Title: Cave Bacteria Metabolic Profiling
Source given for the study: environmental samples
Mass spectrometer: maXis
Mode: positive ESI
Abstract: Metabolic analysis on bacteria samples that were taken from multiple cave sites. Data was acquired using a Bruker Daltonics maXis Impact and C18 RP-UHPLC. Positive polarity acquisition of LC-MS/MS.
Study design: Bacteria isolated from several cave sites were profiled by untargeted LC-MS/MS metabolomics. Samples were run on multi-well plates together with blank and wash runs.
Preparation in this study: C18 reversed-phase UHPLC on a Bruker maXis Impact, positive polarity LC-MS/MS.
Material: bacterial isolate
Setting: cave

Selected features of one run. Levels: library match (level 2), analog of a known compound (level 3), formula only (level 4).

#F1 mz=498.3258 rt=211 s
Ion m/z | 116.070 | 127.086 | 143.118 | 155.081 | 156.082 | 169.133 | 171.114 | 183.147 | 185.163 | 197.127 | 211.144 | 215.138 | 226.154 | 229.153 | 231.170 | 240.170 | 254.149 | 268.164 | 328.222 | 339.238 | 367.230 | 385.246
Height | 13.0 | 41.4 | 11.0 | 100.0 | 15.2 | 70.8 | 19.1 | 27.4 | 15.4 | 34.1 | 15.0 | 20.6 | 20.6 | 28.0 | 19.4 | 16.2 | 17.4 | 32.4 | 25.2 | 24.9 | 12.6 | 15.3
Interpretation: Fragments: 197.127 C10H17N2O2+, 169.133 C9H17N2O+, 155.081 C7H11N2O2+, 127.086 C6H11N2O+. Ion C24H44N5O6+, likely [M+H]+ of C24H43N5O6; structure open. Class: Polypeptides.

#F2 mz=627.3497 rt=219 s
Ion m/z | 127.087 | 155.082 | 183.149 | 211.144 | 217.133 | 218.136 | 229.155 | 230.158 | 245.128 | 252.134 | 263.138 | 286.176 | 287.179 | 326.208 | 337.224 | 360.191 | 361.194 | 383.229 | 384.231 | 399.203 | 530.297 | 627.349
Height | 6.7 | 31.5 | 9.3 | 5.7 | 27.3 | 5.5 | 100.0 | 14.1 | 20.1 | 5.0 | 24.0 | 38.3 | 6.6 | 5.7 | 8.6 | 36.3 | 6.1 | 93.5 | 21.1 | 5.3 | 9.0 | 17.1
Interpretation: Fragment formulas: 286.176 C13H24N3O4+, 229.155 C11H21N2O3+, 217.133 C13H17N2O+, 155.082 C7H11N2O2+. Ion C32H47N6O7+, likely [M+H]+ of C32H46N6O7; structure open. Class: Polypeptides.
Possible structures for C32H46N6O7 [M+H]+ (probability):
Isoleucine, L-prolyl-phenylalanyl-prolylglycyl-prolyl-, CCC(C)C(NC(=O)C1CCCN1C(=O)CNC(=O)C1CCCN1C(=O)C(Cc1ccccc1)NC(=O)C1CCCN1)C(=O)O (0.44)
something else (0.56)

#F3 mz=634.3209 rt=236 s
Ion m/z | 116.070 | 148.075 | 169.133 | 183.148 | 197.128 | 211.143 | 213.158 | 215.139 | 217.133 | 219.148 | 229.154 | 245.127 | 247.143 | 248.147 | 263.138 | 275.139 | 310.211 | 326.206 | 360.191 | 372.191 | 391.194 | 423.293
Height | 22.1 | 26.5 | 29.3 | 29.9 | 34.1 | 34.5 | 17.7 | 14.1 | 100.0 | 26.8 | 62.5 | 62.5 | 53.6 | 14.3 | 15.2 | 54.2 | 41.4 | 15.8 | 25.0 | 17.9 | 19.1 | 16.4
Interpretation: The ion is C32H45N5NaO7+. This ion alone may not settle the call.

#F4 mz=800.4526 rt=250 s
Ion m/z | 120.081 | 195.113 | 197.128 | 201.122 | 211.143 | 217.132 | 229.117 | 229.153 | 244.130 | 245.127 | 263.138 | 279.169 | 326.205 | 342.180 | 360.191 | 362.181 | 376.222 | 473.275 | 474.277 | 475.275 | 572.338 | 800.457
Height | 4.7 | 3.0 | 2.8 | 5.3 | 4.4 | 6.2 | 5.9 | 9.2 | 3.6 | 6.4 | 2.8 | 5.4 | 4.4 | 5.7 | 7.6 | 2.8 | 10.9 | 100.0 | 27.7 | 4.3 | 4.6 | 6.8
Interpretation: Fragments: 229.153 C11H21N2O3+, 201.122 C9H17N2O3+, 120.081 C8H10N+. Ion C40H62N7O10+, likely [M+H]+ of C40H61N7O10; structure open.

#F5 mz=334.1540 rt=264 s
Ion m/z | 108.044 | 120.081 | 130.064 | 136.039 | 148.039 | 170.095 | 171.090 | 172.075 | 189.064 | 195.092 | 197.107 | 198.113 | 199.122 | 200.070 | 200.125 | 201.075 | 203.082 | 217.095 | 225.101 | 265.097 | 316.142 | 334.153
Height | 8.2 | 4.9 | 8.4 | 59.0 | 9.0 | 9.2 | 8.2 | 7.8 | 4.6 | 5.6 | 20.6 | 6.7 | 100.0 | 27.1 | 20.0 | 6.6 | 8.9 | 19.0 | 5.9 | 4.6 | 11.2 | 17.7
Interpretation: Main product ions: 200.070 C12H10NO2+, 199.122 C13H15N2+, 197.107 C13H13N2+, 136.039 C7H6NO2+. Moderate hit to Tilivalline, O=C1c2cccc(O)c2NC(c2c[nH]c3ccccc23)C2CCCN12; C20H19N3O2 as [M+H]+. The formula is firmer than the structure.

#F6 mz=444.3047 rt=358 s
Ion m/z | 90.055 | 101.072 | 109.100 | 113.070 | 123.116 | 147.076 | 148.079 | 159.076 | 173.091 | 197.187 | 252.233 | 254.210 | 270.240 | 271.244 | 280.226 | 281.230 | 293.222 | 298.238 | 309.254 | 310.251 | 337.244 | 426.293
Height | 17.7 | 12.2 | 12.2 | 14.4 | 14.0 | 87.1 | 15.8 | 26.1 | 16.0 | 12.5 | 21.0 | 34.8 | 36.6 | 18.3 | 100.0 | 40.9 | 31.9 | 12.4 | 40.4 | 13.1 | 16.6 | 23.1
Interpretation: Fragment formulas: 309.254 C18H33N2O2+, 147.076 C5H11N2O3+. Ion C22H42N3O6+, likely [M+H]+ of C22H41N3O6; structure open.

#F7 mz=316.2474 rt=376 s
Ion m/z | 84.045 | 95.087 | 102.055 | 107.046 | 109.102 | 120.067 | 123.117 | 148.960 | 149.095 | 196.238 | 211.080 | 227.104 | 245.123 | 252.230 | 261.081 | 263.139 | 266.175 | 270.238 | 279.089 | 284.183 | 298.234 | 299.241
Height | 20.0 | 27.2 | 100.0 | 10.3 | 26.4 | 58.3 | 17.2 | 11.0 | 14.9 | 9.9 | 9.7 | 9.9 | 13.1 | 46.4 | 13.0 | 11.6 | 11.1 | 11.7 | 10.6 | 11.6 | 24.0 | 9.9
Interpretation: Assigned ions: 252.230 C16H30NO+, 120.067 C4H10NO3+, 109.102 C8H13+, 102.055 C4H8NO2+, 95.087 C7H11+, 84.045 C4H6NO+. The ion is C17H34NO4+. Class: Carboxylic acids and derivatives.

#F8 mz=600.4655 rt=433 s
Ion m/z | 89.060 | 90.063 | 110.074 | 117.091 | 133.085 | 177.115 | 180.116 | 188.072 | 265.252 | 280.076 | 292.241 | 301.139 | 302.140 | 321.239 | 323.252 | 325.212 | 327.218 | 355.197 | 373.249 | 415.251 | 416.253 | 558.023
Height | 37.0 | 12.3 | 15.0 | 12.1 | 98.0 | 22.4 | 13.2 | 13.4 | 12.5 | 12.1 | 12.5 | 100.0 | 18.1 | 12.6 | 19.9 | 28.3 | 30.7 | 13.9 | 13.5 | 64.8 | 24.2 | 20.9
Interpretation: Fragment formulas: 415.251 C18H39O10+, 327.218 C18H31O5+, 265.252 C18H33O+, 188.072 C11H10NO2+, 133.085 C6H13O3+, 89.060 C4H9O2+. The ion is C30H66NO10+.

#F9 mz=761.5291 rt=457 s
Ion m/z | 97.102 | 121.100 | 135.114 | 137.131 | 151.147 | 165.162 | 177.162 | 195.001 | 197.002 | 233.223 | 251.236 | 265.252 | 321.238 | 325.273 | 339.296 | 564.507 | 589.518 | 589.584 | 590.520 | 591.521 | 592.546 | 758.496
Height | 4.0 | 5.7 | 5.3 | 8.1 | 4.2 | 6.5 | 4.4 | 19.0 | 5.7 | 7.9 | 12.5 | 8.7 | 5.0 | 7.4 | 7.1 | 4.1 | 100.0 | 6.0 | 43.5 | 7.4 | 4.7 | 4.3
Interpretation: Fragments: 325.273 C20H37O3+, 265.252 C18H33O+, 251.236 C17H31O+, 197.002 C8H6O4P+, 177.162 C13H21+, 121.100 C9H13+. Ion C41H78O10P+, likely [M+H]+ of C41H77O10P; structure open. Class: Glycerophospholipids.

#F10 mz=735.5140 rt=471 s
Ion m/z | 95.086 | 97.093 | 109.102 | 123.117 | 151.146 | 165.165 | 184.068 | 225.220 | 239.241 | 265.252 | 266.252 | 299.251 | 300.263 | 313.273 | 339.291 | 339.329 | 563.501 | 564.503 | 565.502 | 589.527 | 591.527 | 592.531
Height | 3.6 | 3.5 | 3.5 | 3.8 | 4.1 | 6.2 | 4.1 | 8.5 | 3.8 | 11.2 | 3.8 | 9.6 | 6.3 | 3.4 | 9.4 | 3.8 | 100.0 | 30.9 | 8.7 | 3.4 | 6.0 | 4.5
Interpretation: Peaks explained: 339.291 C21H39O3+, 265.252 C18H33O+. Ion C39H76O10P+, likely [M+H]+ of C39H75O10P; structure open. Class: Glycerophospholipids.

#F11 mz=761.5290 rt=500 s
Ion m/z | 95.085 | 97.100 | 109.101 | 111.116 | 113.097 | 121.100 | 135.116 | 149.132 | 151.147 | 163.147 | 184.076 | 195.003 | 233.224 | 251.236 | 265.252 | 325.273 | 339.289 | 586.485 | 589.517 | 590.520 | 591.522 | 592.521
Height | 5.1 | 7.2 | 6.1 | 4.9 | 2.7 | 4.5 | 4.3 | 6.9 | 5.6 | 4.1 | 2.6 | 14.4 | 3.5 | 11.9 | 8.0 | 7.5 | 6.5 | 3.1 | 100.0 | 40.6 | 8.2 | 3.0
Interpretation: Fragments: 325.273 C20H37O3+, 265.252 C18H33O+, 251.236 C17H31O+, 97.100 C7H13+. Ion C41H78O10P+, likely [M+H]+ of C41H77O10P; structure open. Class: Glycerophospholipids.

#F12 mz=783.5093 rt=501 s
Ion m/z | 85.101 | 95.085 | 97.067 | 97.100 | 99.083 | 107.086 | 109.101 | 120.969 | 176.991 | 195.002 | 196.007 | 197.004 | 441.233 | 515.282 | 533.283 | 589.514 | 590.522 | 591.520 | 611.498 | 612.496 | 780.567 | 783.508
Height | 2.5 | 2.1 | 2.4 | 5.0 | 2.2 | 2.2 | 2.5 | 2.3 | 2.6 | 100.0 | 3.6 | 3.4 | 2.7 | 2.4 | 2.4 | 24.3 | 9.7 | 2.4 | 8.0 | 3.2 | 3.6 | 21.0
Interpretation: Assigned ions: 195.002 C3H9NaO6P+, 97.100 C7H13+. Ion C41H77NaO10P+, likely [M+Na]+ of C41H77O10P; structure open. Class: Glycerophospholipids.

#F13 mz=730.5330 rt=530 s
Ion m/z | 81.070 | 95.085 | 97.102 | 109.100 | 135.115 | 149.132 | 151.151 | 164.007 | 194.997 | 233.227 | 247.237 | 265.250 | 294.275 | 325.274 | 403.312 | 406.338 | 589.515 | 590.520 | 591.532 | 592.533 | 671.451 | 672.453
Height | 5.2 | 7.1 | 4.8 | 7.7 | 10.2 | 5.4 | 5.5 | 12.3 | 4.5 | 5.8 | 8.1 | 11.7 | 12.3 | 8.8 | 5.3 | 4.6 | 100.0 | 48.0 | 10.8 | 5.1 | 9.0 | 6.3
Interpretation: Fragment formulas: 325.274 C20H37O3+, 265.250 C18H33O+. The ion is C40H77NO8P+.

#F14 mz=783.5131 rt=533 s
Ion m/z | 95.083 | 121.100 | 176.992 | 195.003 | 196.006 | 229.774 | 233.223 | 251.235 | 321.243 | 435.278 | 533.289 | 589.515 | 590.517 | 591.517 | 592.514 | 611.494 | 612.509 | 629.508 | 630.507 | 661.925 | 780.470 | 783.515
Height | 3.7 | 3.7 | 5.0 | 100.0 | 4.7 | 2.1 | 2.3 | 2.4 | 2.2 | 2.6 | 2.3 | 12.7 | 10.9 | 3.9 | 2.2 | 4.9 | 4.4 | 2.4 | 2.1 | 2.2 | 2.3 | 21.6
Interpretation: Fragments: 195.003 C3H9NaO6P+, 176.992 C3H7NaO5P+. Ion C41H77NaO10P+, likely [M+Na]+ of C41H77O10P; structure open.

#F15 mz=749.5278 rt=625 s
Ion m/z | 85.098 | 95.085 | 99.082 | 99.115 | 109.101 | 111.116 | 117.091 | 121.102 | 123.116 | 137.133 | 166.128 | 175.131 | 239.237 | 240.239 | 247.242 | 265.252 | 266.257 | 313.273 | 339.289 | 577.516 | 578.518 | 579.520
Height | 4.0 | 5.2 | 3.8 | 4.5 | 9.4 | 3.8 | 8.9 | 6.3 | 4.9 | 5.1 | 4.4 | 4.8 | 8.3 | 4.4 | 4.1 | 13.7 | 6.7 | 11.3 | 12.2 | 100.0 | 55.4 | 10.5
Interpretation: Peaks explained: 339.289 C21H39O3+, 265.252 C18H33O+. Ion C40H78O10P+, likely [M+H]+ of C40H77O10P; structure open.

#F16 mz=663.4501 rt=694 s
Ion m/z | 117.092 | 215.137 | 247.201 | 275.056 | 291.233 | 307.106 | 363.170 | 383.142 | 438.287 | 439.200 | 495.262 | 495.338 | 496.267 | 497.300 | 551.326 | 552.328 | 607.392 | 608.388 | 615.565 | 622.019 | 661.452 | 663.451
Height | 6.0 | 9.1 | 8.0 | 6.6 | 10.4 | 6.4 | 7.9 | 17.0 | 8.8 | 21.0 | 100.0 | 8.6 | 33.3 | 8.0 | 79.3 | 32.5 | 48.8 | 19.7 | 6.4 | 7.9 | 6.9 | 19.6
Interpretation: Peaks explained: 551.326 C34H48O4P+, 495.262 C30H40O4P+. The ion is C42H64O4P+. Class: Organic phosphoric acids and derivatives.

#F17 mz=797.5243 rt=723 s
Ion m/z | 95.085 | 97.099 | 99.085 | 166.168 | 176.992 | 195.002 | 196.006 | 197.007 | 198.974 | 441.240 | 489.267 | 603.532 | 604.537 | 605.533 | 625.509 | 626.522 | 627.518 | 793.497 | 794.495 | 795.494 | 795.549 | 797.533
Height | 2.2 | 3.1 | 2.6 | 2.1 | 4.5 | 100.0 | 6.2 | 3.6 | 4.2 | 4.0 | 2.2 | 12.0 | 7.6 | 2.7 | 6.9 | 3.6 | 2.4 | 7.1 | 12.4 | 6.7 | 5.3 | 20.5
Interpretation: Fragment formulas: 195.002 C3H9NaO6P+, 176.992 C3H7NaO5P+. Tentative composition C42H79NaO10P+. Class: Glycerophospholipids.

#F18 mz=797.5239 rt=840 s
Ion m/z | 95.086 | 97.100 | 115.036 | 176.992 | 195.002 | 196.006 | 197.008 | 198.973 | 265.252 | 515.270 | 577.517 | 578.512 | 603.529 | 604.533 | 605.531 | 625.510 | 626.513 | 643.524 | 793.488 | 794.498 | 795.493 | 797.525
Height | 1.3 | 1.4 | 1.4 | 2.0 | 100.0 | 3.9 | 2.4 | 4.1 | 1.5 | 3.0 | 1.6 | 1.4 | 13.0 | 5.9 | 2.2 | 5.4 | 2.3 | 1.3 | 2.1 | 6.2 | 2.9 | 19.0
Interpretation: Ion C42H79NaO10P+, likely [M+Na]+ of C42H79O10P; structure open. Class: Glycerophospholipids.
